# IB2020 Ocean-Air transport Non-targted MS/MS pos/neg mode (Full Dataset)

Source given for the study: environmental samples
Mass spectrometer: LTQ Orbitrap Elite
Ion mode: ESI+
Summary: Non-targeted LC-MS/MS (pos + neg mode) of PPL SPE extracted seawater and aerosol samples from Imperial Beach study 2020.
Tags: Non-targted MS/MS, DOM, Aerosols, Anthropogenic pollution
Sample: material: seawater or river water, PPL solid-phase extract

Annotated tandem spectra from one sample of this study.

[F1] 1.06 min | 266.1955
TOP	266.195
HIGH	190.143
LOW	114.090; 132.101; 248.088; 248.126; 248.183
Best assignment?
Ion formula probably C12H28NO5+.
Assigned peaks: 114.090 C6H12NO+ loss of C6H16O4; 190.143 C9H20NO3+ loss of C3H8O2; 248.183 C12H26NO4+ loss of H2O; 266.195 precursor

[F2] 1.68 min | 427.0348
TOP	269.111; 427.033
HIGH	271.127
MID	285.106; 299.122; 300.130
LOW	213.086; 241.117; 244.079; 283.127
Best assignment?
Unassigned.

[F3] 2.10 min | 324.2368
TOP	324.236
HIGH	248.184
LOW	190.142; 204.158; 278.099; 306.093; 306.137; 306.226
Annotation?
C15H34NO6+; most likely C15H33NO6 as [M+H]+. No structure assigned. Class: Organonitrogen compounds.
Candidates for C15H33NO6 [M+H]+, with the chance of each: CC(O)COCCN(CCOCC(C)O)CCOCC(C)O, p=0.41; OCCCOCCN(CCOCCCO)CCOCCCO, p=0.06; something else, p=0.53
Assigned peaks: 204.158 C10H22NO3+ loss of C5H12O3; 248.184 C12H26NO4+ loss of C3H8O2; 306.226 C15H32NO5+ loss of H2O; 324.236 precursor

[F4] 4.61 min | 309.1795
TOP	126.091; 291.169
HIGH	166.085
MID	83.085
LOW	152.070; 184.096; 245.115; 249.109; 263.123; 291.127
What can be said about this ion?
Composition C16H25N2O4+; not identified further.
Assigned peaks: 83.085 C6H11+; 126.091 C7H12NO+ loss of C9H13NO3; 166.085 C9H12NO2+ loss of C7H13NO2; 291.169 C16H23N2O3+ loss of H2O

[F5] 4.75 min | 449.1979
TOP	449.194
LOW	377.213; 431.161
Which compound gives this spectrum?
C18H34NaO11+; most likely C18H34O11 as [M+Na]+. No structure assigned. Class: Carboxylic acids and derivatives. Another ion of the same compound would help confirm this.
Assigned peaks: 377.213 C16H34NaO8+ loss of C2O3; 449.194 precursor

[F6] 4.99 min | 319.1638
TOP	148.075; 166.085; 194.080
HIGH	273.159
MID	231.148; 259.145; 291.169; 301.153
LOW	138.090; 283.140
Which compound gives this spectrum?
C17H23N2O4+; most likely C17H22N2O4 as [M+H]+. No structure assigned.
Assigned peaks: 148.075 C9H10NO+ loss of C8H13NO3; 166.085 C9H12NO2+ loss of C8H11NO2; 194.080 C10H12NO3+ loss of C7H11NO; 231.148 C14H19N2O+ loss of C3H4O3; 273.159 C16H21N2O2+ loss of CH2O2; 291.169 C16H23N2O3+ loss of CO; 301.153 C17H21N2O3+ loss of H2O

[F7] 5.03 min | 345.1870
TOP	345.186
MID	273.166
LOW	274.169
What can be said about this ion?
C15H30NaO7+; most likely C15H30O7 as [M+Na]+. No structure assigned.
Candidates for C15H30O7 [M+Na]+, with the chance of each: CCCCOCCOCCOCCOCCOCCC(=O)O, p=0.49; something else, p=0.51
Assigned peaks: 273.166 C12H26NaO5+ loss of C3H4O2; 345.186 precursor

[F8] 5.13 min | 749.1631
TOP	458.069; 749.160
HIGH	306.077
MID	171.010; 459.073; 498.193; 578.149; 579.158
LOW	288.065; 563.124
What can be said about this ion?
Composition C37H37N2O9S3+; not identified further. Class: Benzene and substituted derivatives.
Assigned peaks: 171.010 C7H7O3S+; 306.077 C15H16NO4S+; 458.069 C22H20NO6S2+; 498.193 C30H30N2O3S+•; 579.158 C30H31N2O6S2+ loss of C7H6O3S; 749.160 precursor

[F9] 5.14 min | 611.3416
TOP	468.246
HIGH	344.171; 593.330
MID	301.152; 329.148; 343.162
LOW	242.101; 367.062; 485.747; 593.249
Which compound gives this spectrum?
C33H47N4O7+; most likely C33H46N4O7 as [M+H]+. No structure assigned. Class: Tetrapyrroles and derivatives.
Candidates for C33H46N4O7 [M+H]+, with the chance of each: CCC1C(C=C2NC(Cc3[nH]c(CC4NC(=O)C(C(C)O)=C4C)c(C)c3CCC(=O)O)=C(CCC(=O)O)C2C)NC(=O)C1C, p=0.05; CC=C1C(O)NC(Cc2[nH]c(C=c3[nH]c(=C(O)C4NC(=O)C(C)C4CC)c(C)c3CCC(=O)O)c(CCC(=O)O)c2C)C1C, p=0.05; something else, p=0.90
Assigned peaks: 301.152 C17H21N2O3+; 329.148 C18H21N2O4+; 343.162 C19H23N2O4+; 344.171 C19H24N2O4+•; 468.246 C26H34N3O5+ loss of C7H13NO2; 593.330 C33H45N4O6+ loss of H2O

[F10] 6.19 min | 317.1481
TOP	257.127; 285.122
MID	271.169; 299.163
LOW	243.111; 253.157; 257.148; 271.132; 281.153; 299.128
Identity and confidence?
C17H21N2O4+; most likely C17H20N2O4 as [M+H]+. No structure assigned.
Candidates for C17H20N2O4 [M+H]+, with the chance of each: C=CC1=C(C)C(=CC2=C(C)C(CCC(=O)OC)C(=O)N2)NC1=O (in silico), p=0.14; CCC1=C(C=C2NC(=O)C(C=CC(=O)OC)=C2C)NC(=O)C1C (in silico), p=0.04; something else, p=0.82
Assigned peaks: 257.127 C15H17N2O2+ loss of C2H4O2; 285.122 C16H17N2O3+ loss of CH4O

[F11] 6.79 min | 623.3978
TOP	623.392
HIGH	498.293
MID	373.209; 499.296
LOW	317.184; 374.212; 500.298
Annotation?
No annotation.

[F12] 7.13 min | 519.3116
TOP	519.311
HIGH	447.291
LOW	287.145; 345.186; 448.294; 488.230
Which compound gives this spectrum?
C24H48NaO10+; most likely C24H48O10 as [M+Na]+. No structure assigned. Class: Carboxylic acids and derivatives.
Candidates for C24H48O10 [M+Na]+, with the chance of each: CCCCCCCOCCOCCOCCOCCOCCOCCOCCOCCC(=O)O, p=0.39; CC(O)COC(C)COC(C)COC(C)COC(C)COC(C)COC(C)COCCC(=O)O, p=0.06; something else, p=0.55
Assigned peaks: 447.291 C23H43O8+ loss of CH5NaO2; 519.311 precursor

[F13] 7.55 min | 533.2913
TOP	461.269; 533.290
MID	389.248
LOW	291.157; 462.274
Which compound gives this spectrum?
C24H46NaO11+; most likely C24H46O11 as [M+Na]+. No structure assigned.
Assigned peaks: 389.248 C18H38NaO7+ loss of C6H8O4; 461.269 C21H42NaO9+ loss of C3H4O2; 533.290 precursor

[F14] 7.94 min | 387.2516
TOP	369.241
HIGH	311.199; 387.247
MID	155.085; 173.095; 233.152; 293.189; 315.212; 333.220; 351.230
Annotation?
Composition C24H35O4+; not identified further. Class: Steroids and steroid derivatives.
Assigned peaks: 155.085 C12H11+; 173.095 C12H13O+; 233.152 C15H21O2+ loss of C9H14O2; 293.189 C21H25O+ loss of C3H10O3; 311.199 C21H27O2+ loss of C3H8O2; 333.220 C24H29O+ loss of 3 H2O; 351.230 C24H31O2+ loss of 2 H2O; 369.241 C24H33O3+ loss of H2O; 387.247 precursor

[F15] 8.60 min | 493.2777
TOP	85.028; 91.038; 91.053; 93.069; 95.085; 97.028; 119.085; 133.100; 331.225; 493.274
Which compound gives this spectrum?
Composition C27H41O8+; not identified further.
Assigned peaks: 85.028 C4H5O2+; 91.038 C3H7O3+; 91.053 C7H7+; 93.069 C7H9+; 95.085 C7H11+; 97.028 C5H5O2+; 119.085 C9H11+; 133.100 C10H13+; 331.225 C21H31O3+ loss of C6H10O5; 493.274 precursor

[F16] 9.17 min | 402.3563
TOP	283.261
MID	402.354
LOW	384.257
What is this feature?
Composition C23H48NO4+; not identified further.
Assigned peaks: 283.261 C18H35O2+ loss of C5H13NO2; 402.354 precursor

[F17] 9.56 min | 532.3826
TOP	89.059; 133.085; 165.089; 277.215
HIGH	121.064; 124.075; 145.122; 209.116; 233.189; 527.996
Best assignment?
Composition C28H54NO8+; not identified further. Class: Benzene and substituted derivatives.
Assigned peaks: 121.064 C8H9O+; 145.122 C8H17O2+; 165.089 C10H13O2+; 209.116 C12H17O3+; 233.189 C16H25O+; 277.215 C18H29O2+

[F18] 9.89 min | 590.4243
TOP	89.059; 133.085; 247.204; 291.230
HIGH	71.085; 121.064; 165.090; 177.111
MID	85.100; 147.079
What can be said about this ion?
Composition C31H60NO9+; not identified further. Class: Phenol ethers.
Assigned peaks: 71.085 C5H11+; 85.100 C6H13+; 121.064 C8H9O+; 147.079 C10H11O+; 165.090 C10H13O2+; 247.204 C17H27O+; 291.230 C19H31O2+

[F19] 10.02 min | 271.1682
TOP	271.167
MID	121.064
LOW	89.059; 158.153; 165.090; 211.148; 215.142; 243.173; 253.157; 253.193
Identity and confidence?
Composition C18H23O2+; not identified further.
Assigned peaks: 121.064 C8H9O+ loss of C10H14O; 165.090 C10H13O2+ loss of C8H10; 215.142 C15H19O+ loss of C3H4O; 243.173 C17H23O+ loss of CO; 253.157 C18H21O+ loss of H2O; 271.167 precursor

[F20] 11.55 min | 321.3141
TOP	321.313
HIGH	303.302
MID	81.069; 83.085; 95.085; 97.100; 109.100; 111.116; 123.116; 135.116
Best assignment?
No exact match. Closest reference: FA 22:1 amide ([M+H]+ 338.3417), shifted by -17.0265 (-H3N). Ion formula C22H41O+. Probably ammonia lost, in the source or from an ammonium adduct; the site is not known. The scaffold is a hypothesis.
Assigned peaks: 81.069 C6H9+; 83.085 C6H11+; 95.085 C7H11+; 97.100 C7H13+; 109.100 C8H13+; 111.116 C8H15+; 123.116 C9H15+ loss of C13H26O; 135.116 C10H15+ loss of C12H26O; 303.302 C22H39+ loss of H2O; 321.313 precursor

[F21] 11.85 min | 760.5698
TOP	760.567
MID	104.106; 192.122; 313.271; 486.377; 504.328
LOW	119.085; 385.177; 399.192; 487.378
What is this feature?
Composition C45H78NO8+; not identified further. Class: Glycerolipids.
Assigned peaks: 104.106 C5H14NO+; 119.085 C9H11+; 192.122 C8H18NO4+; 313.271 C19H37O3+; 385.177 C26H25O3+; 399.192 C27H27O3+; 486.377 C27H52NO6+; 504.328 C29H46NO6+; 760.567 precursor
